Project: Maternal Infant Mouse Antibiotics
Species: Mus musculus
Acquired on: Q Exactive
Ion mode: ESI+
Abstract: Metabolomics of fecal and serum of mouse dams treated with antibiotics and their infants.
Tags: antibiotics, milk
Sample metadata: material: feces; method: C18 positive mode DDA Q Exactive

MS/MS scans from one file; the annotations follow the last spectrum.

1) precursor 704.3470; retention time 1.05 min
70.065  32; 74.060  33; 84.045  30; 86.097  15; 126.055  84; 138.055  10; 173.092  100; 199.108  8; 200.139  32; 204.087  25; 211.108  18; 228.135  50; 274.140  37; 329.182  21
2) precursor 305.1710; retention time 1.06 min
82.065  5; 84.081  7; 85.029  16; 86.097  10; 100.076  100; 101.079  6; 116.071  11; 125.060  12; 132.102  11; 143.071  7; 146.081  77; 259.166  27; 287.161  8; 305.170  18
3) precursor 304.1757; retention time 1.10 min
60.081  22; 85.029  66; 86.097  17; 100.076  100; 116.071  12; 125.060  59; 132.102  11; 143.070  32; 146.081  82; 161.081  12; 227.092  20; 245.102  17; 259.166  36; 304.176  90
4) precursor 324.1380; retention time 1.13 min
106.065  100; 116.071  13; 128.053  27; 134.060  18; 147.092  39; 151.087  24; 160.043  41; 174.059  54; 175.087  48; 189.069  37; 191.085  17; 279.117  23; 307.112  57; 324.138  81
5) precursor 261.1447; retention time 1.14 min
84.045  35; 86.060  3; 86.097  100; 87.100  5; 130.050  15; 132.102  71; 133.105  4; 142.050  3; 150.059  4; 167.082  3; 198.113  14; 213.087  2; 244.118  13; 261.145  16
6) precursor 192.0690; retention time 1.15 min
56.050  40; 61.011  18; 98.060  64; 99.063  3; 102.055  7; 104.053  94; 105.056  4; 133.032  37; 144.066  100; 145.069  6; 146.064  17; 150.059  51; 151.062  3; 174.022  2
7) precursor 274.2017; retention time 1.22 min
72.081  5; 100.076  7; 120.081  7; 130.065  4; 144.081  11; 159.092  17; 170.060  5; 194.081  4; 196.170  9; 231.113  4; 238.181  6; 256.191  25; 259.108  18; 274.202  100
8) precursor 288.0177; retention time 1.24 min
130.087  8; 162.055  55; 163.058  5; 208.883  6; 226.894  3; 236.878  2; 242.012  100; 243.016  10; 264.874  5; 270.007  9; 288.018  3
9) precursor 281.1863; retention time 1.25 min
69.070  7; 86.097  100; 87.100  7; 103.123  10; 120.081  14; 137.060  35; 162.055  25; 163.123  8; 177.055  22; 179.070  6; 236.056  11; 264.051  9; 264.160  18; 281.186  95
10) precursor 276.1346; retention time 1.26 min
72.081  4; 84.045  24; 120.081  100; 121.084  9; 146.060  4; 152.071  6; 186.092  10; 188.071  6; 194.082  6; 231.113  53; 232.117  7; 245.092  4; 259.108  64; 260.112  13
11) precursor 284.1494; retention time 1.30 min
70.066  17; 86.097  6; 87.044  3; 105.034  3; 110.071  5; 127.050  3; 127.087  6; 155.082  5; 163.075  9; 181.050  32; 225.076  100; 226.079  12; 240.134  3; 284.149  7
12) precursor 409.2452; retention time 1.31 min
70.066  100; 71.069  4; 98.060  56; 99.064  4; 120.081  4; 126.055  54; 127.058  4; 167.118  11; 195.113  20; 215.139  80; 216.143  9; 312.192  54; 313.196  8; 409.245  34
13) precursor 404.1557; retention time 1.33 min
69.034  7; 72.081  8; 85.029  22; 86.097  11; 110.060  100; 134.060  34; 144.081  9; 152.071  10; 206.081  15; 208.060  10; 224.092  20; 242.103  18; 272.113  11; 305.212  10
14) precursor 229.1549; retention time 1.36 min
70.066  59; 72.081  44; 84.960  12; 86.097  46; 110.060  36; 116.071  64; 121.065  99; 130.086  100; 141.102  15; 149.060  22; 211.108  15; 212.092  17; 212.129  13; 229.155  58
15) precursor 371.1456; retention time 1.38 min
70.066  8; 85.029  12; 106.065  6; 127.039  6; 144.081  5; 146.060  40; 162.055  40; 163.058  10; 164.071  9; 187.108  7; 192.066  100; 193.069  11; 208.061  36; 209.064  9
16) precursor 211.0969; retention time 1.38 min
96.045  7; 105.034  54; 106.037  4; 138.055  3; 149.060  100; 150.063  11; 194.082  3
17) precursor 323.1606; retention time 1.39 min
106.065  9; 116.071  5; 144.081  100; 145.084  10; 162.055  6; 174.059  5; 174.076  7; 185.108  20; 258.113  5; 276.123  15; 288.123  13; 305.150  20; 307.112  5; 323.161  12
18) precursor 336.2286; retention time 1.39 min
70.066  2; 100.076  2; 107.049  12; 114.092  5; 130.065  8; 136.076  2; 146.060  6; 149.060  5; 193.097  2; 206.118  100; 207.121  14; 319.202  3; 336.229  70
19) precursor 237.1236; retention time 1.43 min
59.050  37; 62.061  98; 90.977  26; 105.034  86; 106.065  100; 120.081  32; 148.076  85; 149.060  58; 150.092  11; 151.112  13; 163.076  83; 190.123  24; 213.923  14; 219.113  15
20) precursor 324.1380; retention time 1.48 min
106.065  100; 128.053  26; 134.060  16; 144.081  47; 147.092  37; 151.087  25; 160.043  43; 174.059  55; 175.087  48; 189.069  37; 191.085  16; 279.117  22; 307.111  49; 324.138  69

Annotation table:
1 (704.3470): Likely formula C29H49N7O13 ([M+H]+, ion C29H50N7O13+). Likely class: Carboxylic acids and derivatives. (p = 0.93).
Peak assignments: 70.065 C4H8N+ | 74.060 C3H8NO+ | 84.045 C4H6NO+ | 86.097 C5H12N+ | 126.055 C6H8NO2+ | 138.055 C7H8NO2+ | 173.092 C7H13N2O3+ | 199.108 C9H15N2O3+ | 200.139 C9H18N3O2+ | 204.087 C8H14NO5+ | 211.108 C10H15N2O3+ | 228.135 C10H18N3O3+ | 274.140 C11H20N3O5+ | 329.182 C14H25N4O5+
2 (305.1710): Likely formula C13H24N2O6 ([M+H]+, ion C13H25N2O6+). Likely class: Carboxylic acids and derivatives. (p = 1.00).
Peak assignments: 82.065 C5H8N+ | 84.081 C5H10N+ | 85.029 C4H5O2+ | 86.097 C5H12N+ | 100.076 C5H10NO+ | 116.071 C5H10NO2+ | 125.060 C7H9O2+ | 132.102 C6H14NO2+ | 143.071 C7H11O3+ | 146.081 C6H12NO3+ | 259.166 C12H23N2O4+ (CH2O2 lost) | 287.161 C13H23N2O5+ (H2O lost) | 305.170 C13H25N2O6+ (precursor)
3 (304.1757): Fragments are those of a acylcarnitine. Mass fits CAR 7:1;O2, C14H25NO6, as [M+H]+.
Peak assignments: 60.081 C3H10N+ | 85.029 C4H5O2+ | 86.097 C5H12N+ | 100.076 C5H10NO+ | 116.071 C5H10NO2+ | 125.060 C7H9O2+ | 132.102 C6H14NO2+ | 143.070 C7H11O3+ | 146.081 C6H12NO3+ | 161.081 C7H13O4+ | 227.092 C11H15O5+ (C3H11NO lost) | 245.102 C11H17O6+ (C3H9N lost) | 304.176 C14H26NO6+ (precursor)
4 (324.1380): Composition C15H22N3O3S+; not identified further. Likely class: Carboxylic acids and derivatives.
Peak assignments: 106.065 C7H8N+ | 116.071 C5H10NO2+ | 128.053 C6H10NS+ | 134.060 C8H8NO+ | 147.092 C9H11N2+ | 151.087 C8H11N2O+ | 160.043 C6H10NO2S+ | 174.059 C7H12NO2S+ | 175.087 C10H11N2O+ | 189.069 C7H13N2O2S+ | 191.085 C7H15N2O2S+ | 279.117 C14H19N2O2S+ (CH3NO lost) | 307.112 C15H19N2O3S+ (NH3 lost) | 324.138 C15H22N3O3S+ (precursor)
5 (261.1447): gamma-Glutamylleucine, C11H20N2O5, [M+H]+, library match (level 2). SMILES NC(CCC(O)=NC(CC(C)C)C(=O)O)C(=O)O Isomers are not excluded. (Organic acids and derivatives > Carboxylic acids and derivatives).
Peak assignments: 84.045 C4H6NO+ | 86.060 C4H8NO+ | 86.097 C5H12N+ | 130.050 C5H8NO3+ | 132.102 C6H14NO2+ | 142.050 C6H8NO3+ | 198.113 C10H16NO3+ (CH5NO2 lost) | 244.118 C11H18NO5+ (NH3 lost) | 261.145 C11H21N2O5+ (precursor)
6 (192.0690): C7H13NO3S, seen as [M+H]+. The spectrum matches N-acetyl-dl-methionine, CSCCC(NC(C)=O)C(=O)O (MSI level 2). The isomer CCCC(=O)NC(CS)C(=O)O fits about as well. Class: Carboxylic acids and derivatives.
Peak assignments: 56.050 C3H6N+ | 61.011 C2H5S+ | 98.060 C5H8NO+ (C2H6O2S lost) | 102.055 C4H8NO2+ (C3H6OS lost) | 104.053 C4H10NS+ (C3H4O3 lost) | 133.032 C5H9O2S+ (C2H5NO lost) | 144.066 C6H10NO3+ (CH4S lost) | 146.064 C6H12NOS+ (CH2O2 lost) | 150.059 C5H12NO2S+ (C2H2O lost)
7 (274.2017): Likely formula C14H27NO4 ([M+H]+, ion C14H28NO4+). (p = 0.92).
Peak assignments: 72.081 C4H10N+ | 100.076 C5H10NO+ | 120.081 C8H10N+ | 130.065 C9H8N+ | 144.081 C10H10N+ | 196.170 C12H22NO+ (C2H6O3 lost) | 238.181 C14H24NO2+ (2 H2O lost) | 256.191 C14H26NO3+ (H2O lost) | 274.202 C14H28NO4+ (precursor)
Ranked candidates for C14H27NO4 [M+H]+: CC1NC(CCCCCC(O)CC(=O)O)CCC1O (in silico) (11%) | something else (89%)
8 (288.0177): Likely formula C10H9NO7S ([M+H]+, ion C10H10NO7S+). (p = 0.96).
Peak assignments: 162.055 C9H8NO2+ | 242.012 C9H8NO5S+ (CH2O2 lost) | 270.007 C10H8NO6S+ (H2O lost) | 288.018 C10H10NO7S+ (precursor)
9 (281.1863): Likely formula C15H24N2O3 ([M+H]+, ion C15H25N2O3+). Likely class: Phenols. (p = 0.96).
Peak assignments: 69.070 C5H9+ | 86.097 C5H12N+ | 103.123 C5H15N2+ | 120.081 C8H10N+ | 137.060 C8H9O2+ | 163.123 C10H15N2+ | 179.070 C10H11O3+ | 264.160 C15H22NO3+ (NH3 lost) | 281.186 C15H25N2O3+ (precursor)
Ranked candidates for C15H24N2O3 [M+H]+: COc1cc(CCC(=O)NCCCCCN)ccc1O (in silico) (19%) | something else (81%)
10 (276.1346): Composition C14H18N3O3+; not identified further. Likely class: Carboxylic acids and derivatives. (p = 1.00).
Peak assignments: 84.045 C4H6NO+ | 120.081 C8H10N+ | 146.060 C9H8NO+ | 152.071 C8H10NO2+ | 186.092 C12H12NO+ (C2H6N2O2 lost) | 188.071 C11H10NO2+ (C3H8N2O lost) | 194.082 C10H12NO3+ (C4H6N2 lost) | 231.113 C13H15N2O2+ (CH3NO lost) | 245.092 C13H13N2O3+ (CH5N lost) | 259.108 C14H15N2O3+ (NH3 lost)
Ranked candidates for C14H17N3O3 [M+H]+: Cyclo(S-Phe-S-Gln), NC(=O)CCC1NC(=O)C(Cc2ccccc2)NC1=O (30%) | something else (70%)
11 (284.1494): Likely formula C14H22NO5 ([M]+, ion C14H22NO5+).
Peak assignments: 70.066 C4H8N+ | 86.097 C5H12N+ | 163.075 C10H11O2+ | 181.050 C9H9O4+ | 225.076 C11H13O5+ (C3H9N lost) | 284.149 C14H22NO5+ (precursor)
Ranked candidates for C14H22NO5 [M]+: COc1cc(C(=O)OCC[N+](C)(C)C)cc(OC)c1O (in silico) (21%) | something else (79%)
12 (409.2452): Likely formula C20H32N4O5 ([M+H]+, ion C20H33N4O5+). Likely class: Polypeptides. (p = 1.00).
Peak assignments: 70.066 C4H8N+ | 98.060 C5H8NO+ | 120.081 C8H10N+ | 126.055 C6H8NO2+ | 167.118 C9H15N2O+ | 195.113 C10H15N2O2+ | 215.139 C10H19N2O3+ | 312.192 C15H26N3O4+ (C5H7NO lost) | 409.245 C20H33N4O5+ (precursor)
Ranked candidates for C20H32N4O5 [M+H]+: CC(C)C(NC(=O)C1CCCN1C(=O)C1CCCN1C(=O)C1CCCN1)C(=O)O (in silico) (22%) | something else (78%)
13 (404.1557): Composition C17H26NO10+; not identified further. (p = 1.00).
Peak assignments: 69.034 C4H5O+ | 72.081 C4H10N+ | 85.029 C4H5O2+ | 86.097 C5H12N+ | 110.060 C6H8NO+ | 134.060 C8H8NO+ | 144.081 C10H10N+ | 152.071 C8H10NO2+ | 206.081 C11H12NO3+ | 208.060 C10H10NO4+ | 224.092 C11H14NO4+ | 242.103 C11H16NO5+ | 272.113 C12H18NO6+
14 (229.1549): Composition C11H21N2O3+; not identified further. Likely class: Carboxylic acids and derivatives.
Peak assignments: 70.066 C4H8N+ | 72.081 C4H10N+ | 86.097 C5H12N+ | 110.060 C6H8NO+ | 116.071 C5H10NO2+ | 121.065 C8H9O+ | 130.086 C6H12NO2+ (C5H9NO lost) | 141.102 C7H13N2O+ (C4H8O2 lost) | 212.129 C11H18NO3+ (NH3 lost) | 229.155 C11H21N2O3+ (precursor)
15 (371.1456): Likely formula C16H19NO8 ([M+NH4]+, ion C16H23N2O8+). (p = 0.98).
Peak assignments: 70.066 C4H8N+ | 85.029 C4H5O2+ | 106.065 C7H8N+ | 127.039 C6H7O3+ | 144.081 C10H10N+ | 146.060 C9H8NO+ | 162.055 C9H8NO2+ | 164.071 C9H10NO2+ | 187.108 C8H15N2O3+ | 192.066 C10H10NO3+ | 208.061 C10H10NO4+
16 (211.0969): Likely formula C11H14O4 ([M+H]+, ion C11H15O4+). Likely class: Benzene and substituted derivatives. (p = 0.99).
Peak assignments: 105.034 C7H5O+ | 149.060 C9H9O2+ (C2H6O2 lost)
Ranked candidates for C11H14O4 [M+H]+: 2-(2-Hydroxyethoxy)ethyl benzoate, O=C(OCCOCCO)c1ccccc1 (57%) | something else (43%)
17 (323.1606): Likely formula C16H22N2O5 ([M+H]+, ion C16H23N2O5+). (p = 0.97).
Peak assignments: 106.065 C7H8N+ | 116.071 C5H10NO2+ | 144.081 C10H10N+ | 162.055 C9H8NO2+ | 174.076 C7H12NO4+ | 185.108 C12H13N2+ | 258.113 C15H16NO3+ (CH7NO2 lost) | 276.123 C15H18NO4+ (CH5NO lost) | 288.123 C16H18NO4+ (H2O + NH3 lost) | 305.150 C16H21N2O4+ (H2O lost) | 323.161 C16H23N2O5+ (precursor)
18 (336.2286): Likely formula C18H29N3O3 ([M+H]+, ion C18H30N3O3+). (p = 0.85).
Peak assignments: 107.049 C7H7O+ | 114.092 C6H12NO+ | 130.065 C9H8N+ | 146.060 C9H8NO+ | 149.060 C9H9O2+ | 206.118 C12H16NO2+ | 336.229 C18H30N3O3+ (precursor)
Ranked candidates for C18H29N3O3 [M+H]+: CC(=O)NCCCCNCCCNC(=O)CCc1ccc(O)cc1 (in silico) (18%) | CC(=O)NCCCNCCCCNC(=O)CCc1ccc(O)cc1 (in silico) (3%) | something else (79%)
19 (237.1236): Likely formula C12H16N2O3 ([M+H]+, ion C12H17N2O3+).
Peak assignments: 59.050 C3H7O+ | 62.061 C2H8NO+ | 105.034 C7H5O+ | 106.065 C7H8N+ | 120.081 C8H10N+ | 148.076 C9H10NO+ (C3H7NO2 lost) | 149.060 C9H9O2+ (C3H8N2O lost) | 150.092 C9H12NO+ (C3H5NO2 lost) | 151.112 C10H15O+ (C2H2N2O2 lost) | 163.076 C10H11O2+ (C2H6N2O lost) | 219.113 C12H15N2O2+ (H2O lost)
Ranked candidates for C12H16N2O3 [M+H]+: CC(=O)Nc1ccc(CC(=O)OCCN)cc1 (in silico) (14%) | 2-(4-acetamidophenyl)-N-(2-hydroxyethyl)acetamide, CC(=O)Nc1ccc(CC(=O)NCCO)cc1 (in silico) (7%) | something else (79%)
20 (324.1380): Composition C15H22N3O3S+; not identified further. Likely class: Carboxylic acids and derivatives.
Peak assignments: 106.065 C7H8N+ | 128.053 C6H10NS+ | 134.060 C8H8NO+ | 144.081 C10H10N+ | 147.092 C9H11N2+ | 151.087 C8H11N2O+ | 160.043 C6H10NO2S+ | 174.059 C7H12NO2S+ | 175.087 C10H11N2O+ | 189.069 C7H13N2O2S+ | 191.085 C7H15N2O2S+ | 279.117 C14H19N2O2S+ (CH3NO lost) | 307.111 C15H19N2O3S+ (NH3 lost) | 324.138 C15H22N3O3S+ (precursor)
